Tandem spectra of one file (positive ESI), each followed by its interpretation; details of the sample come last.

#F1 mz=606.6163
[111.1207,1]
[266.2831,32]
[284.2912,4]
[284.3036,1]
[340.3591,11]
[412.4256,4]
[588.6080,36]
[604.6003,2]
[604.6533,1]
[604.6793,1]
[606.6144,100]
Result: Composition C40H80NO2+; not identified further. Class: Sphingolipids. RT 8.7 min.
Fragment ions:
606.6144 C40H80NO2+ (precursor)
588.6080 C40H78NO+
340.3591 C22H46NO+
266.2831 C18H36N+

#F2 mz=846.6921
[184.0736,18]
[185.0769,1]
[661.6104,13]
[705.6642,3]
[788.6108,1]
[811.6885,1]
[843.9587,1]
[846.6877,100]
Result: PC 40:0, C48H96NO8P, [M+H]+; phosphatidylcholine by its class-specific fragments. RT 9.2 min.
Fragment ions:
846.6877 C48H97NO8P+ (precursor)
661.6104 C43H81O4+
184.0736 C5H15NO4P+

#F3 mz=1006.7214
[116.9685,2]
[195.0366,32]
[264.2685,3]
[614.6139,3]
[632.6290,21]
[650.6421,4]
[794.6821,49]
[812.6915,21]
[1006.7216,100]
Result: No confident match or formula. RT 8.4 min.

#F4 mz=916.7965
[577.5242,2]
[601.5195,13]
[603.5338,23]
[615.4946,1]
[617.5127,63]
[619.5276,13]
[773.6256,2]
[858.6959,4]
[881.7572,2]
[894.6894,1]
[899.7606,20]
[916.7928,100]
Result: Composition C57H106NO7+; not identified further. Class: Glycerolipids. RT 9.7 min.
Fragment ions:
916.7928 C57H106NO7+ (precursor)
619.5276 C39H71O5+
617.5127 C39H69O5+
603.5338 C39H71O4+
601.5195 C39H69O4+

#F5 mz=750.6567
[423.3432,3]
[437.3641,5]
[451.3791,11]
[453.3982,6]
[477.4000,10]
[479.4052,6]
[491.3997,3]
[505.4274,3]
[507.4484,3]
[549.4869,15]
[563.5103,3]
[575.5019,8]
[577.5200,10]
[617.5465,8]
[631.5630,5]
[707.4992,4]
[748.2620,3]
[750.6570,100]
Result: Composition C46H88NO6+; not identified further. Class: Glycerolipids. RT 9.5 min.
Fragment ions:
750.6570 C46H88NO6+ (precursor)
631.5630 C41H75O4+
577.5200 C37H69O4+
575.5019 C37H67O4+
549.4869 C35H65O4+
505.4274 C32H57O4+
491.3997 C30H53NO4+•
451.3791 C28H51O4+
437.3641 C27H49O4+

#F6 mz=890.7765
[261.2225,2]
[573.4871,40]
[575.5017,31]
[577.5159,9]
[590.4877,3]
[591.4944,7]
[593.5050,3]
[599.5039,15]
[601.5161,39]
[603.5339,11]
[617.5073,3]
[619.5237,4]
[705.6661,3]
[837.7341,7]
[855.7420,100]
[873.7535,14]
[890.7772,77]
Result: Likely formula C55H100O7 ([M+NH4]+, ion C55H104NO7+). Class: Glycerolipids. RT 9.3 min.
Fragment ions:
890.7772 C55H104NO7+ (precursor)
873.7535 C55H101O7+
855.7420 C55H99O6+
837.7341 C55H97O5+
603.5339 C39H71O4+
601.5161 C39H69O4+
577.5159 C37H69O4+
575.5017 C37H67O4+
573.4871 C37H65O4+

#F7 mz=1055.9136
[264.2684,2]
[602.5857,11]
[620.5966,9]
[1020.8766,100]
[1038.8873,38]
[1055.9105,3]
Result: Likely formula C62H119NO10 ([M+NH4]+, ion C62H123N2O10+). RT 9.8 min.
Fragment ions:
1055.9105 C62H123N2O10+ (precursor)
1038.8873 C62H120NO10+
1020.8766 C62H118NO9+
620.5966 C40H78NO3+
602.5857 C40H76NO2+
Chance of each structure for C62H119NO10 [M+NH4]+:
CCCCCCCCCCCCCC=CC(O)C(COC1OC(CO)C(O)C(O)C1OC(=O)CCCCCCCCCCCCCCC)NC(=O)C(O)CCCCCCCCCCCCCCCCCCCC (0.22)
CCCCCCCCCCCCCC=CC(O)C(COC1OC(CO)C(O)C(O)C1O)NC(=O)CCCCCCCCCCCCCCCCCCCCCOC(=O)CCCCCCCCCCCCCCC (in silico) (0.15)
CCCCCCCCCC=CC(O)C(COC1OC(CO)C(O)C(O)C1O)NC(=O)CCCCCCCCCCCCCCCCCCCCCCCCCOC(=O)CCCCCCCCCCCCCCC (0.04)
not listed (0.59)

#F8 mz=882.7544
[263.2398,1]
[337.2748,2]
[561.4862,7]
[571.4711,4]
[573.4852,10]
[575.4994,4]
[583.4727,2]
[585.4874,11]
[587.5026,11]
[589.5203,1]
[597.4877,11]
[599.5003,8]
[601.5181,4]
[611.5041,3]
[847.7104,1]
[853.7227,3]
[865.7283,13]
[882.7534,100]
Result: Level 3: TG 53:6 | C56H96O6 | [M+NH4]+. Only the total of carbons and double bonds is known. RT 10.0 min.
Fragment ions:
882.7534 C56H100NO6+ (precursor)
865.7283 C56H97O6+
611.5041 C40H67O4+
601.5181 C39H69O4+
599.5003 C39H67O4+
597.4877 C39H65O4+
589.5203 C38H69O4+
587.5026 C38H67O4+
585.4874 C38H65O4+
583.4727 C38H63O4+
573.4852 C37H65O4+
571.4711 C37H63O4+
561.4862 C36H65O4+
337.2748 C21H37O3+

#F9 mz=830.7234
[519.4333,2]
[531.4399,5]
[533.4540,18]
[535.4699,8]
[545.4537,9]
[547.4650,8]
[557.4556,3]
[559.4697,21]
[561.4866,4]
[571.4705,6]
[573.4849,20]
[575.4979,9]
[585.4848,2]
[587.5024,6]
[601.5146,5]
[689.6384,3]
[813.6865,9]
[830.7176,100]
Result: Level 4: C52H96NO6+. RT 9.9 min.
Fragment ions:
830.7176 C52H96NO6+ (precursor)
587.5024 C38H67O4+
585.4848 C38H65O4+
573.4849 C37H65O4+
571.4705 C37H63O4+
561.4866 C36H65O4+
559.4697 C36H63O4+
557.4556 C36H61O4+
545.4537 C35H61O4+
535.4699 C34H63O4+
533.4540 C34H61O4+
531.4399 C34H59O4+

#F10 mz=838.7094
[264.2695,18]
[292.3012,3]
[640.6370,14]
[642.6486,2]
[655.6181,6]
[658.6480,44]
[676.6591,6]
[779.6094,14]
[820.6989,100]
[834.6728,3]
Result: Likely formula C50H95NO8 ([M+H]+, ion C50H96NO8+). Class: Sphingolipids. RT 8.4 min.
Fragment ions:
820.6989 C50H94NO7+
676.6591 C44H86NO3+
658.6480 C44H84NO2+
264.2695 C18H34N+

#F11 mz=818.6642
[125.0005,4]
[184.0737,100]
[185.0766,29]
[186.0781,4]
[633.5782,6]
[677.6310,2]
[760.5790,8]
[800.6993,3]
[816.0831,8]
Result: PC 38:0, C46H92NO8P, [M+H]+; phosphatidylcholine by its class-specific fragments. Only the total of carbons and double bonds is known. RT 8.7 min.
Fragment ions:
633.5782 C41H77O4+
184.0737 C5H15NO4P+

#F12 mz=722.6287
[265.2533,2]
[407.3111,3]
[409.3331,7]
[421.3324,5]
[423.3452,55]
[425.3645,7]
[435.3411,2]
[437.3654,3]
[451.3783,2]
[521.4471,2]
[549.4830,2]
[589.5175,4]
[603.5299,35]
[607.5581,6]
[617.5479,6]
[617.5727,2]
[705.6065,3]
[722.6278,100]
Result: Lipid: TG 41:2 (C44H80O6, [M+NH4]+). RT 9.2 min.
Fragment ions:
722.6278 C44H84NO6+ (precursor)
705.6065 C44H81O6+
617.5479 C40H73O4+
589.5175 C38H69O4+
437.3654 C27H49O4+
425.3645 C26H49O4+
423.3452 C26H47O4+
421.3324 C26H45O4+
409.3331 C25H45O4+

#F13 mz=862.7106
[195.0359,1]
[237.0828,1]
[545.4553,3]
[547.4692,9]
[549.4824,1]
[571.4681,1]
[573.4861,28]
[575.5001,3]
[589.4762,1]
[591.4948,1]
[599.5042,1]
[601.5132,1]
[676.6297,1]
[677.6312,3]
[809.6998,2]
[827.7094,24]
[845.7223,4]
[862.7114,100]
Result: [M+Na]+ of HexCer 44:1;O2, C50H97NO8. Another ion of the same compound would help confirm this. RT 8.9 min.
Fragment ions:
862.7114 C50H97NNaO8+ (precursor)
591.4948 C35H68NaO5+
575.5001 C35H68NaO4+
573.4861 C35H66NaO4+
571.4681 C35H64NaO4+
545.4553 C33H62NaO4+

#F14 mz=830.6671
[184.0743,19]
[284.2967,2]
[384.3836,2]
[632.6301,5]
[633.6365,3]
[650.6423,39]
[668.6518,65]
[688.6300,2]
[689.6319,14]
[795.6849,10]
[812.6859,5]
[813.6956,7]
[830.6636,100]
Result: Composition C47H93NO8P+; not identified further. Class: Glycerophospholipids. RT 8.5 min.
Fragment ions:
830.6636 C47H93NO8P+ (precursor)
650.6423 C42H84NO3+
633.6365 C46H81+
184.0743 C5H15NO4P+

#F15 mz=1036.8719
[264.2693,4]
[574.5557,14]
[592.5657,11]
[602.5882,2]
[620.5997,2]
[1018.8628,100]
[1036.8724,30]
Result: Likely formula C62H117NO10 ([M+H]+, ion C62H118NO10+). Class: Sphingolipids. RT 9.5 min.
Fragment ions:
1036.8724 C62H118NO10+ (precursor)
1018.8628 C62H116NO9+
592.5657 C38H74NO3+
574.5557 C38H72NO2+
264.2693 C18H34N+
Chance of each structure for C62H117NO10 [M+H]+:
CCCCCCC=CCCCCCCCCCC(=O)OC1C(OCC(NC(=O)C(O)CCCCCCCCCCCCCCCCCC)C(O)C=CCCCCCCCCCCCCC)OC(CO)C(O)C1O (0.30)
CCCCCCC=CCCCCCCCCCC(=O)OC1C(OCC(NC(=O)C(O)CCCCCCCCCCCCCCCCCCCC)C(O)C=CCCCCCCCCCCC)OC(CO)C(O)C1O (0.05)
not listed (0.65)

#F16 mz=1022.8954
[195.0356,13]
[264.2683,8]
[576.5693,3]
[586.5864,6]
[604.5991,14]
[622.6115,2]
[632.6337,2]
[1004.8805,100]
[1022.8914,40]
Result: Likely formula C62H119NO9 ([M+H]+, ion C62H120NO9+). Class: Sphingolipids. RT 9.9 min.
Fragment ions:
1022.8914 C62H120NO9+ (precursor)
1004.8805 C62H118NO8+
264.2683 C18H34N+
Chance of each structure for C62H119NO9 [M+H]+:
CCCCCCCCCCCCCC=CC(O)C(COC1OC(CO)C(O)C(O)C1OC(=O)CCCCCCCCCCCCCCC)NC(=O)CCCCCCCCCCCCCCCCCCCCC (in silico) (0.20)
CCCCCCCCCCCCCC=CC(O)C(COC1OC(COC(=O)CCCCCCCCCCCCCCC)C(O)C(O)C1O)NC(=O)CCCCCCCCCCCCCCCCCCCCC (in silico) (0.04)
not listed (0.76)

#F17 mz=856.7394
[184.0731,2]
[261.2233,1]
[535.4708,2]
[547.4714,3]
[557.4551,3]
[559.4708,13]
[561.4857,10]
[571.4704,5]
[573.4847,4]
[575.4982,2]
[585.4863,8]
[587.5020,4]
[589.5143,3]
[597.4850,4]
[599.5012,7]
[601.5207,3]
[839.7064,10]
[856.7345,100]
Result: Composition C54H98NO6+; not identified further. Class: Glycerolipids. RT 10.0 min.
Fragment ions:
856.7345 C54H98NO6+ (precursor)
601.5207 C39H69O4+
599.5012 C39H67O4+
597.4850 C39H65O4+
587.5020 C38H67O4+
585.4863 C38H65O4+
573.4847 C37H65O4+
571.4704 C37H63O4+
561.4857 C36H65O4+
559.4708 C36H63O4+
557.4551 C36H61O4+
547.4714 C35H63O4+
535.4708 C34H63O4+
261.2233 C18H29O+
184.0731 C9H12O4+•

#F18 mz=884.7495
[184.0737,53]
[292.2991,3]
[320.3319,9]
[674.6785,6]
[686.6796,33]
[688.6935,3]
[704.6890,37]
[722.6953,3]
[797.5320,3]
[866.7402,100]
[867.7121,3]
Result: Lipid: PC O-44:2 (C52H102NO7P, [M+H]+). RT 9.1 min.
Fragment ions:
866.7402 C52H101NO6P+
704.6890 C46H90NO3+
686.6796 C46H88NO2+
674.6785 C45H88NO2+
320.3319 C22H42N+
184.0737 C5H15NO4P+

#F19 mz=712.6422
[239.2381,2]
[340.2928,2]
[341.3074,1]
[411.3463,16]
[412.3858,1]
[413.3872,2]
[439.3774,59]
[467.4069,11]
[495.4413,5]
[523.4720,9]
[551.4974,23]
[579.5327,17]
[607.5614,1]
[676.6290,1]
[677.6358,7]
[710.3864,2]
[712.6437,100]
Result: [M+NH4]+ of TG 40:0, C43H82O6 (rule-based lipid annotation). RT 9.6 min.
Fragment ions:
712.6437 C43H86NO6+ (precursor)
579.5327 C37H71O4+
523.4720 C33H63O4+
495.4413 C31H59O4+
439.3774 C27H51O4+
411.3463 C25H47O4+

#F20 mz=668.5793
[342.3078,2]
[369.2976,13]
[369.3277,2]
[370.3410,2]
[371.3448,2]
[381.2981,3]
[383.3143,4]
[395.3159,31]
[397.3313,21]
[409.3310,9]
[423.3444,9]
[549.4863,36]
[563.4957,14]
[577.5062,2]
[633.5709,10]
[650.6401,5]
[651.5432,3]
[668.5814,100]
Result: Composition C40H78NO6+; not identified further. Class: Glycerolipids. RT 8.7 min.
Fragment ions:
668.5814 C40H78NO6+ (precursor)
633.5709 C40H75NO4+•
549.4863 C35H65O4+
409.3310 C25H45O4+
397.3313 C24H45O4+
395.3159 C24H43O4+
383.3143 C23H43O4+
381.2981 C23H41O4+

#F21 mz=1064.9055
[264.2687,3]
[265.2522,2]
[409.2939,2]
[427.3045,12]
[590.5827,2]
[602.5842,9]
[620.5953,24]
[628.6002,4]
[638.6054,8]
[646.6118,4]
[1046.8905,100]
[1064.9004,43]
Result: Likely formula C64H121NO10 ([M+H]+, ion C64H122NO10+). Class: Sphingolipids. RT 9.8 min.
Fragment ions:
1064.9004 C64H122NO10+ (precursor)
1046.8905 C64H120NO9+
638.6054 C40H80NO4+
620.5953 C40H78NO3+
602.5842 C40H76NO2+
427.3045 C24H43O6+
Chance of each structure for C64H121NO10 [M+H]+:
CCCCCCC=CCCCCCCCCCC(=O)OC1C(OCC(NC(=O)C(O)CCCCCCCCCCCCCCCCCCCC)C(O)C=CCCCCCCCCCCCCC)OC(CO)C(O)C1O (0.29)
not listed (0.71)

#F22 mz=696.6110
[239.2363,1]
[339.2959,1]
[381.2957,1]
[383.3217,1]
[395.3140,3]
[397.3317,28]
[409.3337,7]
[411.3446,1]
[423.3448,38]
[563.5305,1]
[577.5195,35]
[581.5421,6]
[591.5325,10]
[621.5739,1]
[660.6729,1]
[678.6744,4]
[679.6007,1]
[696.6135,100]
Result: Level 3: TG 39:1 | C42H78O6 | [M+NH4]+. RT 9.1 min.
Fragment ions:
696.6135 C42H82NO6+ (precursor)
591.5325 C38H71O4+
577.5195 C37H69O4+
423.3448 C26H47O4+
409.3337 C25H45O4+
397.3317 C24H45O4+
395.3140 C24H43O4+

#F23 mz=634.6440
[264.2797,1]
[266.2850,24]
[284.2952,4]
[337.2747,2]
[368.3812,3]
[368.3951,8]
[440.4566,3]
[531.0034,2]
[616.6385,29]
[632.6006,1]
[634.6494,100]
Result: Composition C42H84NO2+; not identified further. RT 9.1 min.
Fragment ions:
634.6494 C42H84NO2+ (precursor)
616.6385 C42H82NO+
284.2952 C18H38NO+
266.2850 C18H36N+
Chance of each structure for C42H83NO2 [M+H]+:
N-[(E,2S,3R)-3-hydroxyoctadec-4-en-2-yl]tetracosanamide, CCCCCCCCCCCCCC=CC(O)C(C)NC(=O)CCCCCCCCCCCCCCCCCCCCCCC (0.30)
not listed (0.70)

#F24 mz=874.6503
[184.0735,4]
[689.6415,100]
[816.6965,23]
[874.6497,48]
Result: Composition C48H93NO10P+; not identified further. Class: Glycerophospholipids. RT 8.4 min.

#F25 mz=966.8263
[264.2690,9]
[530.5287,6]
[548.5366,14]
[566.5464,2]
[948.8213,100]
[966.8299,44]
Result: Likely formula C58H111NO9 ([M+H]+, ion C58H112NO9+). RT 9.3 min.
Fragment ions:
966.8299 C58H112NO9+ (precursor)
948.8213 C58H110NO8+
264.2690 C18H34N+
Chance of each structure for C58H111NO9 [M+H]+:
CCCCCCCCCCCCCC=CC(O)C(COC1OC(CO)C(O)C(O)C1OC(=O)CCCCCCCCCCCCCCC)NC(=O)CCCCCCCCCCCCCCCCC (in silico) (0.17)
CCCCCCCCCCCCCC=CC(O)C(COC1OC(COC(=O)CCCCCCCCCCCCCCC)C(O)C(O)C1O)NC(=O)CCCCCCCCCCCCCCCCC (in silico) (0.03)
not listed (0.80)

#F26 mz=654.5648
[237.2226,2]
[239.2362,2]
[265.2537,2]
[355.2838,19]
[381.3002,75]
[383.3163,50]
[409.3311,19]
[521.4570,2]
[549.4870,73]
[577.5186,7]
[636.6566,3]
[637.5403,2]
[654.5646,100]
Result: [M+NH4]+ of TG 36:1, C39H72O6 (rule-based lipid annotation). RT 8.5 min.
Fragment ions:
654.5646 C39H76NO6+ (precursor)
577.5186 C37H69O4+
549.4870 C35H65O4+
409.3311 C25H45O4+
383.3163 C23H43O4+
381.3002 C23H41O4+
355.2838 C21H39O4+

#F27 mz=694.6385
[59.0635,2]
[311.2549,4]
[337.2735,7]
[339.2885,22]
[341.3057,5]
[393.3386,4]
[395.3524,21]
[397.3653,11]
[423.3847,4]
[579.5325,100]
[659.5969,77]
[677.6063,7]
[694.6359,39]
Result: Likely formula C43H80O5 ([M+NH4]+, ion C43H84NO5+). Class: Glycerolipids. RT 9.1 min.
Fragment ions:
694.6359 C43H84NO5+ (precursor)
677.6063 C43H81O5+
659.5969 C43H79O4+
579.5325 C37H71O4+
395.3524 C25H47O3+
341.3057 C21H41O3+
339.2885 C21H39O3+
337.2735 C21H37O3+

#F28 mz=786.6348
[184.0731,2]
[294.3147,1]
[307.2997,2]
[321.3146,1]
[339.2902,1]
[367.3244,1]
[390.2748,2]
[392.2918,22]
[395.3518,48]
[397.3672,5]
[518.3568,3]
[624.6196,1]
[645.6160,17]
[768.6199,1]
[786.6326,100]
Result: Likely formula C45H88NO7P ([M+H]+, ion C45H89NO7P+). Class: Glycerophospholipids. RT 8.8 min.
Fragment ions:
786.6326 C45H89NO7P+ (precursor)
645.6160 C43H81O3+
397.3672 C25H49O3+
395.3518 C25H47O3+
392.2918 C20H43NO4P+
390.2748 C20H41NO4P+
307.2997 C21H39O+
184.0731 C5H15NO4P+

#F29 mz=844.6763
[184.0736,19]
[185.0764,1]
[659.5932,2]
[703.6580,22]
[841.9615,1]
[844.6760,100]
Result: Composition C48H95NO8P+; not identified further. Class: Glycerophospholipids. RT 9.2 min.
Fragment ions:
844.6760 C48H95NO8P+ (precursor)
703.6580 C46H87O4+
184.0736 C5H15NO4P+

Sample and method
Sample origin: Mus musculus
Time: 36 weeks of age
Treatment: control diet
Strain: BKS (C57BLKS/J)
Genotype: wild type
Material: sciatic nerve
Method: QTOF positive mode
Dataset: Metabolomics Workbench ST000780 - GNPS - High fat diet and sciatic nerves functions
